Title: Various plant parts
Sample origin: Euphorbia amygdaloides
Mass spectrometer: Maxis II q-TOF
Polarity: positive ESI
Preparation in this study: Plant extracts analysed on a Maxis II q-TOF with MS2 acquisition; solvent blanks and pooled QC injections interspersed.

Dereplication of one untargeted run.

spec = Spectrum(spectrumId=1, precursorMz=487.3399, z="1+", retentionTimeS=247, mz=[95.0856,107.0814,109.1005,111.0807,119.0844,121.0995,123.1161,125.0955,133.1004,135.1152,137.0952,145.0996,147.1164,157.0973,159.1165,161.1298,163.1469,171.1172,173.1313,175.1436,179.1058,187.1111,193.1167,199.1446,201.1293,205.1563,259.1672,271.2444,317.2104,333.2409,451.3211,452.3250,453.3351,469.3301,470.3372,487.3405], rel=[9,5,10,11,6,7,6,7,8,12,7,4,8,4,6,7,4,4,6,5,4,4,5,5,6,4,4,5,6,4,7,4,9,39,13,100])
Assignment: Composition C30H47O5+; not identified further. Confidence 0.99.
Fragment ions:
487.3405 C30H47O5+ precursor
470.3372 C30H46O4+•
469.3301 C30H45O4+
452.3250 C30H44O3+•
333.2409 C21H33O3+
317.2104 C20H29O3+
259.1672 C17H23O2+
187.1111 C13H15O+
179.1058 C11H15O2+
173.1313 C13H17+
163.1469 C12H19+
159.1165 C12H15+
147.1164 C11H15+
145.0996 C11H13+
137.0952 C9H13O+
135.1152 C10H15+
125.0955 C8H13O+
123.1161 C9H15+
119.0844 C9H11+
111.0807 C7H11O+
109.1005 C8H13+
95.0856 C7H11+

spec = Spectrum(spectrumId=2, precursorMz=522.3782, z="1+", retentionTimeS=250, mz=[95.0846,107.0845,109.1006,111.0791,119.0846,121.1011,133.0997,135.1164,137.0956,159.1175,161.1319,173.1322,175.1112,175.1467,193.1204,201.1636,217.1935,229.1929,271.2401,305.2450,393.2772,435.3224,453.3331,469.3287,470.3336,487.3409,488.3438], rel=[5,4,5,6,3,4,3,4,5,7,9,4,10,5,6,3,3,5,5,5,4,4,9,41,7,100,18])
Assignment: Likely formula C30H48O6 ([M+NH4]+, ion C30H52NO6+). Confidence 0.94.
Fragment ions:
487.3409 C30H47O5+
469.3287 C30H45O4+
305.2450 C20H33O2+
271.2401 C20H31+
229.1929 C17H25+
193.1204 C12H17O2+
175.1467 C13H19+
175.1112 C12H15O+
173.1322 C13H17+
137.0956 C9H13O+
111.0791 C7H11O+
109.1006 C8H13+
95.0846 C7H11+

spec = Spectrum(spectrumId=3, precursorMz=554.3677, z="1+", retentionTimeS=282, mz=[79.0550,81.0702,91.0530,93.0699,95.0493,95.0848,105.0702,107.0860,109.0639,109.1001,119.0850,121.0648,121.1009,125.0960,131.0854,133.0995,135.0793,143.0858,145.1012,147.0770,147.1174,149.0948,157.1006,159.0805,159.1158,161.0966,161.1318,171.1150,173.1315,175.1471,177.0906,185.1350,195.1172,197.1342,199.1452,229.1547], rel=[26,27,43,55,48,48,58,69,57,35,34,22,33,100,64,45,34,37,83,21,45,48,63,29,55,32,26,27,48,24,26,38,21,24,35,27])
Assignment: Likely formula C30H48O8 ([M+NH4]+, ion C30H52NO8+). Confidence 0.97.
Fragment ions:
177.0906 C11H13O2+
175.1471 C13H19+
173.1315 C13H17+
171.1150 C13H15+
159.1158 C12H15+
159.0805 C11H11O+
157.1006 C12H13+
149.0948 C10H13O+
145.1012 C11H13+
135.0793 C9H11O+
131.0854 C10H11+
125.0960 C8H13O+
121.0648 C8H9O+
119.0850 C9H11+
109.1001 C8H13+
109.0639 C7H9O+
105.0702 C8H9+
95.0848 C7H11+
95.0493 C6H7O+
93.0699 C7H9+
91.0530 C7H7+
81.0702 C6H9+
Possible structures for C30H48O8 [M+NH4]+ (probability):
17% Pladienolide B, CCC(O)C(C)C1OC1CC(C)C=CC=C(C)C1OC(=O)CC(O)CCC(C)(O)C(OC(C)=O)C=CC1C
83% other

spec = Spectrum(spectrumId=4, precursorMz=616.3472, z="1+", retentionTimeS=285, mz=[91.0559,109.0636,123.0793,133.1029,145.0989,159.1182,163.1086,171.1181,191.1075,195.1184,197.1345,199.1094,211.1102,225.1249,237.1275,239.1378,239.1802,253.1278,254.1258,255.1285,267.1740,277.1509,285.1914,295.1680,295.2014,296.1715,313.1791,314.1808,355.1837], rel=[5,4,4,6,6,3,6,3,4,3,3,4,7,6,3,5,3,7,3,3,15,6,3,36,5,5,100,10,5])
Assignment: Likely formula C34H46O9 ([M+NH4]+, ion C34H50NO9+). Class: Prenol lipids. Confidence 0.92.
Fragment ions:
313.1791 C20H25O3+
295.1680 C20H23O2+
267.1740 C19H23O+
253.1278 C10H21O7+
211.1102 C15H15O+
123.0793 C8H11O+

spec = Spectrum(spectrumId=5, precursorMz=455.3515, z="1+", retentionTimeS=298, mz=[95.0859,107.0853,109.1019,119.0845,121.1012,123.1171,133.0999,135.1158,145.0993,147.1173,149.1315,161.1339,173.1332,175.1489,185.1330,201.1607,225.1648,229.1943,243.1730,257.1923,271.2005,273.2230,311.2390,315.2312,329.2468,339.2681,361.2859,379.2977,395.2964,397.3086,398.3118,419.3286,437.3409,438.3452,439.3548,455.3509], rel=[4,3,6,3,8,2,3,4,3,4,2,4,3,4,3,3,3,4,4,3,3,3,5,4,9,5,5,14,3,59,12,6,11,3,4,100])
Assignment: Composition C30H47O3+; not identified further. Confidence 1.00.
Fragment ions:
455.3509 C30H47O3+ precursor
437.3409 C30H45O2+
419.3286 C30H43O+
397.3086 C27H41O2+
379.2977 C27H39O+
361.2859 C27H37+
329.2468 C22H33O2+
315.2312 C21H31O2+
243.1730 C17H23O+
229.1943 C17H25+
149.1315 C11H17+
135.1158 C10H15+
123.1171 C9H15+
119.0845 C9H11+
107.0853 C8H11+
95.0859 C7H11+

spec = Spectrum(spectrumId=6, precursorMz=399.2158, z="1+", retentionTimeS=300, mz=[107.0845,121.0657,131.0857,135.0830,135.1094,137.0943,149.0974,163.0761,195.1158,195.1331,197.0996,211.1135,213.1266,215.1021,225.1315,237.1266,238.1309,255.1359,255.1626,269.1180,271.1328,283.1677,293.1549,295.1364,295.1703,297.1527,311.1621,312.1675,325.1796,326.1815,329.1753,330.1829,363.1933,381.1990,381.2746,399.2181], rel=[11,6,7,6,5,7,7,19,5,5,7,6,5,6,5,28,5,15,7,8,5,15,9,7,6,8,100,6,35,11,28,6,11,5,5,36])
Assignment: Composition C24H31O5+; not identified further. Confidence 0.98.
Fragment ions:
399.2181 C24H31O5+ precursor
363.1933 C24H27O3+
325.1796 C21H25O3+
311.1621 C20H23O3+
283.1677 C19H23O2+
255.1359 C17H19O2+
237.1266 C17H17O+
213.1266 C15H17O+
195.1158 C15H15+
137.0943 C9H13O+
131.0857 C10H11+
107.0845 C8H11+

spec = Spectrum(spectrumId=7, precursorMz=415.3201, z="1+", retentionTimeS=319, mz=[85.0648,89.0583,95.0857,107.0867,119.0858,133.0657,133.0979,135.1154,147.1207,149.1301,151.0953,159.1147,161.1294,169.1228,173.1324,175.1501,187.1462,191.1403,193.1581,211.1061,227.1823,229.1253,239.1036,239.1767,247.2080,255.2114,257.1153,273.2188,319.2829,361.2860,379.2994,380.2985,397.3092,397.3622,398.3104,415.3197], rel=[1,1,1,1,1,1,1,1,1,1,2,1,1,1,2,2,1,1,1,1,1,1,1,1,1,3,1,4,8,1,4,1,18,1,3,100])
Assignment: Composition C27H43O3+; not identified further. Class: Steroids and steroid derivatives. Confidence 0.99.
Fragment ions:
415.3197 C27H43O3+ precursor
397.3092 C27H41O2+
361.2860 C27H37+
273.2188 C19H29O+
193.1581 C13H21O+
187.1462 C14H19+
173.1324 C13H17+
135.1154 C10H15+
119.0858 C9H11+
95.0857 C7H11+
85.0648 C5H9O+

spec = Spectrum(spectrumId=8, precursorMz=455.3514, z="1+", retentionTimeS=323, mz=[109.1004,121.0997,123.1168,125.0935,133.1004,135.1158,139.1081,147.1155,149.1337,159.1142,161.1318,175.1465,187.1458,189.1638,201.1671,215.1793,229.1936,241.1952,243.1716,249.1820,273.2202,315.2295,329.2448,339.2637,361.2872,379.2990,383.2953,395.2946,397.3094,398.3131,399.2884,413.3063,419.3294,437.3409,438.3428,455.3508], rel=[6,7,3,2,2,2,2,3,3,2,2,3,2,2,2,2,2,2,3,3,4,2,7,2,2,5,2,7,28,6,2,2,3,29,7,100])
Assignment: Composition C30H47O3+; not identified further. Confidence 1.00.
Fragment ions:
455.3508 C30H47O3+ precursor
437.3409 C30H45O2+
419.3294 C30H43O+
399.2884 C26H39O3+
397.3094 C27H41O2+
379.2990 C27H39O+
361.2872 C27H37+
329.2448 C22H33O2+
315.2295 C21H31O2+
273.2202 C19H29O+
229.1936 C17H25+
175.1465 C13H19+
147.1155 C11H15+
135.1158 C10H15+
123.1168 C9H15+
109.1004 C8H13+

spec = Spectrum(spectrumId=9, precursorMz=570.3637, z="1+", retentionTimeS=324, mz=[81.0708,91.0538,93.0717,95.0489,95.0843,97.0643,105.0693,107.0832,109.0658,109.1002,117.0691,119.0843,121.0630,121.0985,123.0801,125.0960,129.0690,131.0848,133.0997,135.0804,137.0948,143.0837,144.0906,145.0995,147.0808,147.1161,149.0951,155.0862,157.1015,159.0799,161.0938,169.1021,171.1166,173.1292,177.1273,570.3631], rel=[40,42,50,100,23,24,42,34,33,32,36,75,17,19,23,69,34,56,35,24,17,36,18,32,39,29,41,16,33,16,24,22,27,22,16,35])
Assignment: Likely formula C30H48O9 ([M+NH4]+, ion C30H52NO9+). Confidence 0.94.
Fragment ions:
570.3631 C30H52NO9+ precursor
177.1273 C12H17O+
171.1166 C13H15+
159.0799 C11H11O+
149.0951 C10H13O+
147.1161 C11H15+
145.0995 C11H13+
137.0948 C9H13O+
135.0804 C9H11O+
131.0848 C10H11+
129.0690 C10H9+
125.0960 C8H13O+
123.0801 C8H11O+
119.0843 C9H11+
117.0691 C9H9+
109.1002 C8H13+
105.0693 C8H9+
97.0643 C6H9O+
95.0843 C7H11+
95.0489 C6H7O+
91.0538 C7H7+

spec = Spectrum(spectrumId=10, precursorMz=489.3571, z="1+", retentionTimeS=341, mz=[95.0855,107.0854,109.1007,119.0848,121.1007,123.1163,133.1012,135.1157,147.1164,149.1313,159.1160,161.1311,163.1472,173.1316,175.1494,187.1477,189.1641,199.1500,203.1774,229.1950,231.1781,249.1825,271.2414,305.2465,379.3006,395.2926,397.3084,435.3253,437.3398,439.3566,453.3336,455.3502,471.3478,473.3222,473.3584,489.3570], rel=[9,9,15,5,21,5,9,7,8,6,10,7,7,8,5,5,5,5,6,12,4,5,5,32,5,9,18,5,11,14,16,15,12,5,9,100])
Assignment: Composition C30H49O5+; not identified further. Confidence 0.91.
Fragment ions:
489.3570 C30H49O5+ precursor
473.3222 C29H45O5+
453.3336 C30H45O3+
435.3253 C30H43O2+
397.3084 C27H41O2+
395.2926 C27H39O2+
305.2465 C20H33O2+
271.2414 C20H31+
249.1825 C16H25O2+
203.1774 C15H23+
187.1477 C14H19+
173.1316 C13H17+
163.1472 C12H19+
159.1160 C12H15+
149.1313 C11H17+
147.1164 C11H15+
135.1157 C10H15+
123.1163 C9H15+
119.0848 C9H11+
109.1007 C8H13+
107.0854 C8H11+
95.0855 C7H11+

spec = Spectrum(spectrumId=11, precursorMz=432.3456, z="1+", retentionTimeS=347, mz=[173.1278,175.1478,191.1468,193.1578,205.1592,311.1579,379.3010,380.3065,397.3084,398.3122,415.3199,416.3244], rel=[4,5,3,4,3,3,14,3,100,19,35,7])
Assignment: Likely formula C27H42O3 ([M+NH4]+, ion C27H46NO3+). Class: Steroids and steroid derivatives. Confidence 0.92.
Fragment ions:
415.3199 C27H43O3+
397.3084 C27H41O2+
193.1578 C13H21O+
175.1478 C13H19+

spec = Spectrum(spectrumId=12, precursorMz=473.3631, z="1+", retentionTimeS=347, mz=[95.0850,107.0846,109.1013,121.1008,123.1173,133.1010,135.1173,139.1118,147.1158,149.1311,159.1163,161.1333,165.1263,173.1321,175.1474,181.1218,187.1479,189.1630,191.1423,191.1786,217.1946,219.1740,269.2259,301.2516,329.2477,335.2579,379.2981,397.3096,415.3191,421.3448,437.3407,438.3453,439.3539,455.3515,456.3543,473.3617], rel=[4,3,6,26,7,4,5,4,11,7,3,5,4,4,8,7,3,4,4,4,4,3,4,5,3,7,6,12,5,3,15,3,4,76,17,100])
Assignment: Composition C30H49O4+; not identified further. Confidence 1.00.
Fragment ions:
473.3617 C30H49O4+ precursor
455.3515 C30H47O3+
437.3407 C30H45O2+
415.3191 C27H43O3+
397.3096 C27H41O2+
379.2981 C27H39O+
301.2516 C21H33O+
269.2259 C20H29+
219.1740 C15H23O+
217.1946 C16H25+
191.1786 C14H23+
191.1423 C13H19O+
189.1630 C14H21+
187.1479 C14H19+
181.1218 C11H17O2+
175.1474 C13H19+
173.1321 C13H17+
165.1263 C11H17O+
159.1163 C12H15+
149.1311 C11H17+
147.1158 C11H15+
139.1118 C9H15O+
109.1013 C8H13+
107.0846 C8H11+
95.0850 C7H11+
